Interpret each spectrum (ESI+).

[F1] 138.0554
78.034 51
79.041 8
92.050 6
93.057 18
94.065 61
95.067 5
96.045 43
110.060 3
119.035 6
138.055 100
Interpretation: Level 3: C7H7NO2 | [M+H]+ | Homarine or isomer | C[n+]1ccccc1C(=O)[O-]. Eluted at 31 s.
Peak assignments: 78.034 C5H4N+; 79.041 C5H5N+•; 92.050 C6H6N+; 93.057 C6H7N+•; 94.065 C6H8N+; 138.055 C7H8NO2+ (precursor)

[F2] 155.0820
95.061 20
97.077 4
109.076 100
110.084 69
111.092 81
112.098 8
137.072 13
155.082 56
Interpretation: The ion is C7H11N2O2+. Eluted at 32 s.
Possible structures for C7H10N2O2 [M+H]+ (probability): 9% 2-(3,5-dimethylimidazol-4-yl)acetic acid, Cc1ncn(C)c1CC(=O)O; 3% 2-(2,3-dimethylimidazol-4-yl)acetic acid, Cc1ncc(CC(=O)O)n1C; 88% not listed
Peak assignments: 95.061 C5H7N2+; 109.076 C6H9N2+; 111.092 C6H11N2+; 137.072 C7H9N2O+; 155.082 C7H11N2O2+ (precursor)

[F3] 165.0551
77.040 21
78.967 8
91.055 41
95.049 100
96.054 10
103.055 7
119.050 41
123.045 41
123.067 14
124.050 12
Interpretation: The ion is C9H9O3+. Eluted at 45 s.
Peak assignments: 77.040 C6H5+; 91.055 C7H7+; 95.049 C6H7O+; 103.055 C8H7+; 119.050 C8H7O+; 123.045 C7H7O2+

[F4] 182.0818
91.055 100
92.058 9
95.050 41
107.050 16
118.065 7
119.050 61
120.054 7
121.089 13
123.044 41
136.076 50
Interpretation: Level 2: Tyrosine | C9H11NO3 | [M+H]+ | NC(Cc1ccc(O)cc1)C(=O)O. Eluted at 46 s.
Peak assignments: 91.055 C7H7+ benzyl/tropylium; 95.050 C6H7O+; 107.050 C7H7O+ hydroxybenzyl; 118.065 C8H8N+; 119.050 C8H7O+; 123.044 C7H7O2+; 136.076 C8H10NO+ tyrosine immonium

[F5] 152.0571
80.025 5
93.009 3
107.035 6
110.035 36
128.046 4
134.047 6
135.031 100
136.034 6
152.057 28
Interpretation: [M+H]+ of guanine (C5H5N5O); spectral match. Nc1nc(=O)c2[nH]cnc2[nH]1 The spectrum does not separate it from Isoguanine (Nc1nc(=O)[nH]c2nc[nH]c12). Eluted at 56 s.
Peak assignments: 110.035 C4H4N3O+; 134.047 C5H4N5+; 135.031 C5H3N4O+; 152.057 C5H6N5O+ (precursor)

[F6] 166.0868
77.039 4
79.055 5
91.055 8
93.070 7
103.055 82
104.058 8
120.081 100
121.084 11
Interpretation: Level 2: Phenylalanine | C9H11NO2 | [M+H]+ | c1cccc(CC(N)C(=O)O)c1. Eluted at 72 s.
Peak assignments: 79.055 C6H7+; 91.055 C7H7+ benzyl/tropylium; 93.070 C7H9+; 103.055 C8H7+; 120.081 C8H10N+ phenylalanine immonium

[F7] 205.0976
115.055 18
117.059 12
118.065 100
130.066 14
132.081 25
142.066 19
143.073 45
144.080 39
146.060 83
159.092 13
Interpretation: [M+H]+, C11H12N2O2, NC(Cc1c[nH]c2ccccc12)C(=O)O, Tryptophan [level 2]. Eluted at 149 s.
Peak assignments: 115.055 C9H7+; 118.065 C8H8N+; 130.066 C9H8N+ indolylmethyl (quinolinium); 132.081 C9H10N+; 142.066 C10H8N+; 143.073 C10H9N+•; 146.060 C9H8NO+; 159.092 C10H11N2+ tryptophan immonium

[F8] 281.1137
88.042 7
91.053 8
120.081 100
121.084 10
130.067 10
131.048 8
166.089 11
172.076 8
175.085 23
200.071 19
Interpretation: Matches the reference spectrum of Asp-Phe. Formula C13H16N2O5, ion [M+H]+, structure NC(CC(=O)O)C(O)=NC(Cc1ccccc1)C(=O)O. Regioisomers cannot be ruled out by MS2. Eluted at 153 s.
Peak assignments: 120.081 C8H10N+ phenylalanine immonium; 172.076 C11H10NO+; 200.071 C12H10NO2+

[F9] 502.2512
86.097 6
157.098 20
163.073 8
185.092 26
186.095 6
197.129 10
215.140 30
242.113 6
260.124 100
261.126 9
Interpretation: The ion is C21H36N5O9+. Eluted at 177 s.
Peak assignments: 86.097 C5H12N+; 157.098 C7H13N2O2+; 163.073 C5H11N2O4+; 185.092 C8H13N2O3+; 197.129 C10H17N2O2+; 215.140 C10H19N2O3+; 260.124 C10H18N3O5+

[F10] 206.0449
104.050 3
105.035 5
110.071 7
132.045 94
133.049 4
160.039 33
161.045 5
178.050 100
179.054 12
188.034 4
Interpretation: xanthurenic acid, C10H7NO4, [M+H]+, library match (level 2). SMILES O=C(O)c1cc(O)c2cccc(O)c2n1. Eluted at 180 s.
Peak assignments: 104.050 C7H6N+; 132.045 C8H6NO+; 160.039 C9H6NO2+; 178.050 C9H8NO3+

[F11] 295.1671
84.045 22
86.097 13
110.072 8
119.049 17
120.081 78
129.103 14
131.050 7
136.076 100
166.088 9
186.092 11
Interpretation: Level 3: C15H22N2O4 | [M+H]+ | H-Tyr-Leu-OH or isomer | CC(C)CC(NC(=O)C(N)Cc1ccc(O)cc1)C(=O)O. Eluted at 184 s.
Peak assignments: 84.045 C4H6NO+; 86.097 C5H12N+; 119.049 C8H7O+; 120.081 C8H10N+; 129.103 C6H13N2O+; 136.076 C8H10NO+

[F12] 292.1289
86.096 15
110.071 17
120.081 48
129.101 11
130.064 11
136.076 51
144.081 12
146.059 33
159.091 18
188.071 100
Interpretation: The ion is C14H18N3O4+. Eluted at 184 s.
Possible structures for C14H17N3O4 [M+H]+ (probability): 30% NC(CO)C(=O)NC(Cc1c[nH]c2ccccc12)C(=O)O; 3% Trp-Ser, NC(Cc1c[nH]c2ccccc12)C(=O)NC(CO)C(=O)O; 67% not listed
Peak assignments: 86.096 C5H12N+; 110.071 C5H8N3+; 120.081 C8H10N+; 136.076 C8H10NO+; 144.081 C10H10N+; 159.091 C10H11N2+; 188.071 C11H10NO2+

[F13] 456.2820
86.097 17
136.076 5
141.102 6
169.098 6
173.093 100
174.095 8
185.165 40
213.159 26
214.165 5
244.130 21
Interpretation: The ion is C21H38N5O6+. Likely class: Polypeptides. Eluted at 188 s.
Peak assignments: 86.097 C5H12N+; 136.076 C8H10NO+; 141.102 C7H13N2O+; 169.098 C8H13N2O2+; 173.093 C7H13N2O3+; 185.165 C10H21N2O+; 244.130 C10H18N3O4+

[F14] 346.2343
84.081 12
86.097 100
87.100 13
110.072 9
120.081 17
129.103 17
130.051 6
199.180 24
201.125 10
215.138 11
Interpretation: Ion C16H32N3O5+, likely [M+H]+ of C16H31N3O5; structure open. Eluted at 189 s.
Peak assignments: 84.081 C5H10N+; 86.097 C5H12N+; 110.072 C5H8N3+; 120.081 C8H10N+; 129.103 C6H13N2O+; 199.180 C11H23N2O+

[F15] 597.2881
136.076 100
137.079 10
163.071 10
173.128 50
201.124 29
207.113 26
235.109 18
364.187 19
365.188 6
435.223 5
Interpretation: Ion C26H41N6O10+, likely [M+H]+ of C26H40N6O10; structure open. Eluted at 192 s.
Peak assignments: 136.076 C8H10NO+; 173.128 C8H17N2O2+; 201.124 C9H17N2O3+; 207.113 C11H15N2O2+; 235.109 C12H15N2O3+; 364.187 C18H26N3O5+

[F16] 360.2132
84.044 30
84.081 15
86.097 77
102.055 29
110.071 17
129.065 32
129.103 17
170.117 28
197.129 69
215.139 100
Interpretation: Ion C16H30N3O6+, likely [M+H]+ of C16H29N3O6; structure open. Eluted at 193 s.
Possible structures for C16H29N3O6 [M+H]+ (probability): 12% Glu-Ile-Val, CCC(C)C(NC(=O)C(N)CCC(=O)O)C(=O)NC(C(=O)O)C(C)C; 8% Glu-Leu-Val, CC(C)CC(NC(=O)C(N)CCC(=O)O)C(=O)NC(C(=O)O)C(C)C; 80% not listed
Peak assignments: 84.044 C4H6NO+; 84.081 C5H10N+; 86.097 C5H12N+; 102.055 C4H8NO2+; 110.071 C5H8N3+; 129.065 C5H9N2O2+; 129.103 C6H13N2O+; 170.117 C9H16NO2+; 197.129 C10H17N2O2+; 215.139 C10H19N2O3+

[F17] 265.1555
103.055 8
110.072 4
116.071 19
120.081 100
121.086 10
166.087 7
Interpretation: Ion C14H21N2O3+, likely [M+H]+ of C14H20N2O3; structure open. Eluted at 197 s.
Peak assignments: 103.055 C8H7+; 116.071 C5H10NO2+; 120.081 C8H10N+; 166.087 C9H12NO2+

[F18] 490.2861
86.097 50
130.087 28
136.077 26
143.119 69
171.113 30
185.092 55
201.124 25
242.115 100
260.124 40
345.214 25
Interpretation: Ion C21H40N5O8+, likely [M+H]+ of C21H39N5O8; structure open. Eluted at 203 s.
Peak assignments: 86.097 C5H12N+; 130.087 C6H12NO2+; 136.077 C8H10NO+; 143.119 C7H15N2O+; 171.113 C8H15N2O2+; 185.092 C8H13N2O3+; 201.124 C9H17N2O3+; 242.115 C10H16N3O4+; 260.124 C10H18N3O5+; 345.214 C15H29N4O5+

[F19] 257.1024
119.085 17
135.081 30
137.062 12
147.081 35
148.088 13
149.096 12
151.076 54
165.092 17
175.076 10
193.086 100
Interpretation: Ion C12H17O6+, likely [M+H]+ of C12H16O6; structure open. Eluted at 206 s.
Possible structures for C12H16O6 [M+H]+ (probability): 7% Paralactonic acid D, CC1C=C(CCC(=O)O)C(=O)OC1CCC(=O)O; 4% CC1(C)CC(=O)C(C(CC(=O)O)C(=O)O)=C(O)C1; 89% not listed
Peak assignments: 119.085 C9H11+; 135.081 C9H11O+; 147.081 C10H11O+; 148.088 C10H12O+•; 149.096 C10H13O+; 151.076 C9H11O2+; 165.092 C10H13O2+; 175.076 C11H11O2+; 193.086 C11H13O3+

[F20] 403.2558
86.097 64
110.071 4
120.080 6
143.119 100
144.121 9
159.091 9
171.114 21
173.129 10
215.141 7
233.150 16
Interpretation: Ion C18H35N4O6+, likely [M+H]+ of C18H34N4O6; structure open. Eluted at 211 s.
Peak assignments: 86.097 C5H12N+; 110.071 C5H8N3+; 120.080 C8H10N+; 143.119 C7H15N2O+; 159.091 C10H11N2+; 171.114 C8H15N2O2+; 173.129 C8H17N2O2+; 233.150 C10H21N2O4+

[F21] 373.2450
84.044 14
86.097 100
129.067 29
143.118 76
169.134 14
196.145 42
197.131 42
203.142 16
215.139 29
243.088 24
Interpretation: Ion C17H33N4O5+, likely [M+H]+ of C17H32N4O5; structure open. Eluted at 215 s.
Peak assignments: 84.044 C4H6NO+; 86.097 C5H12N+; 129.067 C5H9N2O2+; 143.118 C7H15N2O+; 169.134 C9H17N2O+; 196.145 C10H18N3O+; 203.142 C12H17N3+•; 215.139 C10H19N2O3+

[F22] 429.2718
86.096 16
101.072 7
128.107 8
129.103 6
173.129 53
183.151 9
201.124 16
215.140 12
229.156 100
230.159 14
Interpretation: Ion C20H37N4O6+, likely [M+H]+ of C20H36N4O6; structure open. Eluted at 216 s.
Possible structures for C20H36N4O6 [M+H]+ (probability): 7% CCC(C)C(NC(=O)C1CCCN1C(=O)C(NC(=O)C(N)C(C)O)C(C)C)C(=O)O (in silico); 6% CC(C)CC(NC(=O)C1CCCN1C(=O)C(NC(=O)C(N)C(C)O)C(C)C)C(=O)O (in silico); 87% not listed
Peak assignments: 86.096 C5H12N+; 101.072 C4H9N2O+; 128.107 C7H14NO+; 129.103 C6H13N2O+; 173.129 C8H17N2O2+; 201.124 C9H17N2O3+; 215.140 C10H19N2O3+; 229.156 C11H21N2O3+

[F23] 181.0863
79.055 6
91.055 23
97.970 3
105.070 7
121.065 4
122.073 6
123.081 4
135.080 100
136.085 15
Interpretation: Ion C10H13O3+, likely [M+H]+ of C10H12O3; structure open. Eluted at 218 s.
Peak assignments: 79.055 C6H7+; 91.055 C7H7+; 105.070 C8H9+; 123.081 C8H11O+; 135.080 C9H11O+

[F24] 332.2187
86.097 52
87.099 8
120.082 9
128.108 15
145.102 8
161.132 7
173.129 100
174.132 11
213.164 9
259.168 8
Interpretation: Ion C15H30N3O5+, likely [M+H]+ of C15H29N3O5; structure open. Eluted at 220 s.
Possible structures for C15H29N3O5 [M+H]+ (probability): 8% Ser-Leu-Leu, CC(C)CC(NC(=O)C(CC(C)C)NC(=O)C(N)CO)C(=O)O; 5% Ser-Leu-Ile, CCC(C)C(NC(=O)C(CC(C)C)NC(=O)C(N)CO)C(=O)O; 5% Ser-Ile-Ile, CCC(C)C(NC(=O)C(NC(=O)C(N)CO)C(C)CC)C(=O)O; 4% Ser-Ile-Leu, CCC(C)C(NC(=O)C(N)CO)C(=O)NC(CC(C)C)C(=O)O; 78% not listed
Peak assignments: 86.097 C5H12N+; 128.108 C7H14NO+; 145.102 C11H13+; 173.129 C8H17N2O2+

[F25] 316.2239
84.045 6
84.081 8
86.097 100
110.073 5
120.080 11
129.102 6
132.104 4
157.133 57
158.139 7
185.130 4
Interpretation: Ion C15H30N3O4+, likely [M+H]+ of C15H29N3O4; structure open. Eluted at 221 s.
Possible structures for C15H29N3O4 [M+H]+ (probability): 8% Ala-Ile-Ile, CCC(C)C(NC(=O)C(NC(=O)C(C)N)C(C)CC)C(=O)O; 6% Ala-Ile-Leu, CCC(C)C(NC(=O)C(C)N)C(=O)NC(CC(C)C)C(=O)O; 5% Ala-Leu-Ile, CCC(C)C(NC(=O)C(CC(C)C)NC(=O)C(C)N)C(=O)O; 3% Ala-Leu-Leu, CC(C)CC(NC(=O)C(CC(C)C)NC(=O)C(C)N)C(=O)O; 78% not listed
Peak assignments: 84.045 C4H6NO+; 84.081 C5H10N+; 86.097 C5H12N+; 120.080 C8H10N+; 129.102 C6H13N2O+; 157.133 C8H17N2O+

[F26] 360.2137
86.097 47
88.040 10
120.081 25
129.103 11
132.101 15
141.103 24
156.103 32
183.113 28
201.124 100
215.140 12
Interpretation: Ion C16H30N3O6+, likely [M+H]+ of C16H29N3O6; structure open. Eluted at 225 s.
Peak assignments: 86.097 C5H12N+; 88.040 C3H6NO2+; 120.081 C8H10N+; 129.103 C6H13N2O+; 141.103 C7H13N2O+; 156.103 C8H14NO2+; 183.113 C9H15N2O2+; 201.124 C9H17N2O3+; 215.140 C10H19N2O3+

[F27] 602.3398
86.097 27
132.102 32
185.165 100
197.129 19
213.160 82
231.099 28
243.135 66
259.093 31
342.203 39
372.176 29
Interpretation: Ion C27H48N5O10+, likely [M+H]+ of C27H47N5O10; structure open. Eluted at 226 s.
Peak assignments: 86.097 C5H12N+; 132.102 C6H14NO2+; 185.165 C10H21N2O+; 197.129 C10H17N2O2+; 213.160 C11H21N2O2+; 231.099 C9H15N2O5+; 243.135 C11H19N2O4+; 259.093 C10H15N2O6+; 342.203 C16H28N3O5+

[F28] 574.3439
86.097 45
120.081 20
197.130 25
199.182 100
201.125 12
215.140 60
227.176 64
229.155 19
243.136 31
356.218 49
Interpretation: Ion C26H48N5O9+, likely [M+H]+ of C26H47N5O9; structure open. Eluted at 228 s.
Peak assignments: 86.097 C5H12N+; 120.081 C8H10N+; 197.130 C10H17N2O2+; 199.182 C11H23N2O+; 201.125 C9H17N2O3+; 215.140 C10H19N2O3+; 227.176 C12H23N2O2+; 229.155 C11H21N2O3+; 243.136 C11H19N2O4+; 356.218 C17H30N3O5+

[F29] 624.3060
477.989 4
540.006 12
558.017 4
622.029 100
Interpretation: No annotation. Eluted at 232 s.

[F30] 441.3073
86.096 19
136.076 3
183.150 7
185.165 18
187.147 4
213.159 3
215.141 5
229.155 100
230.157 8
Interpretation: Ion C22H41N4O5+, likely [M+H]+ of C22H40N4O5; structure open. Eluted at 240 s.
Peak assignments: 86.096 C5H12N+; 183.150 C10H19N2O+; 185.165 C10H21N2O+; 229.155 C11H21N2O3+

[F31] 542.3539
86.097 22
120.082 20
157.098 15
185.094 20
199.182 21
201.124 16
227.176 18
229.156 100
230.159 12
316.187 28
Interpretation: Ion C26H48N5O7+, likely [M+H]+ of C26H47N5O7; structure open. Eluted at 245 s.
Peak assignments: 86.097 C5H12N+; 120.082 C8H10N+; 157.098 C7H13N2O2+; 199.182 C11H23N2O+; 201.124 C9H17N2O3+; 227.176 C12H23N2O2+; 229.156 C11H21N2O3+; 316.187 C14H26N3O5+

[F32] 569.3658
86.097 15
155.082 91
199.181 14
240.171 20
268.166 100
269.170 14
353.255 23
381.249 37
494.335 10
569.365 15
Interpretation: Ion C27H49N6O7+, likely [M+H]+ of C27H48N6O7; structure open. Eluted at 252 s.
Peak assignments: 86.097 C5H12N+; 155.082 C7H11N2O2+; 199.181 C11H23N2O+; 240.171 C12H22N3O2+; 268.166 C13H22N3O3+; 494.335 C25H44N5O5+; 569.365 C27H49N6O7+ (precursor)

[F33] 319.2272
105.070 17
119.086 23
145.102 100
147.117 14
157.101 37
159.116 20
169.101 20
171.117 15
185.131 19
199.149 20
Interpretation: Ion C20H31O3+, likely [M+H]+ of C20H30O3; structure open. Eluted at 253 s.
Peak assignments: 105.070 C8H9+; 119.086 C9H11+; 145.102 C11H13+; 147.117 C11H15+; 157.101 C12H13+; 169.101 C13H13+; 171.117 C13H15+; 199.149 C15H19+

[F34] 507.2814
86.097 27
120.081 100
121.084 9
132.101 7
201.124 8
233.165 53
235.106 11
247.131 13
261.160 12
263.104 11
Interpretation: Ion C25H39N4O7+, likely [M+H]+ of C25H38N4O7; structure open. Eluted at 259 s.
Peak assignments: 86.097 C5H12N+; 120.081 C8H10N+; 132.101 C6H14NO2+; 201.124 C9H17N2O3+; 233.165 C14H21N2O+; 261.160 C15H21N2O2+; 263.104 C13H15N2O4+

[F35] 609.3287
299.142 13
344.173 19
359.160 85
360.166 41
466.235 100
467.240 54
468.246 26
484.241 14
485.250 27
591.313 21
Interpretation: Ion C33H45N4O7+, likely [M+H]+ of C33H44N4O7; structure open. Likely class: Tetrapyrroles and derivatives. Eluted at 262 s.
Peak assignments: 299.142 C20H17N3+•; 344.173 C19H24N2O4+•; 359.160 C19H23N2O5+; 466.235 C26H32N3O5+

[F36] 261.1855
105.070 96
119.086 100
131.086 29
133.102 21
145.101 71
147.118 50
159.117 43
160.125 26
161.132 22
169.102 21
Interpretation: The ion is C17H25O2+. Eluted at 267 s.
Peak assignments: 105.070 C8H9+; 119.086 C9H11+; 131.086 C10H11+; 133.102 C10H13+; 145.101 C11H13+; 147.118 C11H15+; 159.117 C12H15+; 160.125 C12H16+•; 161.132 C12H17+

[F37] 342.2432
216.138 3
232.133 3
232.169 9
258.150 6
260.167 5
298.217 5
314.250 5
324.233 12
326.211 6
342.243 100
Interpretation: Ion C22H32NO2+, likely [M+H]+ of C22H31NO2; structure open. Eluted at 290 s.
Peak assignments: 216.138 C14H18NO+; 232.133 C14H18NO2+; 232.169 C15H22NO+; 258.150 C16H20NO2+; 298.217 C20H28NO+; 314.250 C21H32NO+; 324.233 C22H30NO+; 326.211 C21H28NO2+; 342.243 C22H32NO2+ (precursor)

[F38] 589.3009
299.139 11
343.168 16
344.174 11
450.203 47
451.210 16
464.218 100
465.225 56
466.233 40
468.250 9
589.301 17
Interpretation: Ion C33H41N4O6+, likely [M+H]+ of C33H40N4O6; structure open. Eluted at 296 s.
Possible structures for C33H40N4O6 [M+H]+ (probability): 13% CC=C1C(=CC2=NC(=Cc3[nH]c(CC4NC(=O)C(CC)=C4C)c(C)c3CCC(=O)O)C(CCC(=O)O)=C2C)NC(=O)C1C (in silico); 87% not listed
Peak assignments: 299.139 C17H19N2O3+; 343.168 C19H23N2O4+; 344.174 C19H24N2O4+•; 450.203 C25H28N3O5+; 451.210 C25H29N3O5+•; 464.218 C26H30N3O5+; 465.225 C26H31N3O5+•; 466.233 C26H32N3O5+; 468.250 C26H34N3O5+; 589.301 C33H41N4O6+ (precursor)

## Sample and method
Source: Kyphosus
Mass spectrometer: maXis
This injection: gut section: midgut 4; extract: 50% MeOH/H2O; method: polar C18, ESI positive, DDA, maXis HD; material: gut digesta
Project: Fishgut Samples from Kona June 2019
Keywords: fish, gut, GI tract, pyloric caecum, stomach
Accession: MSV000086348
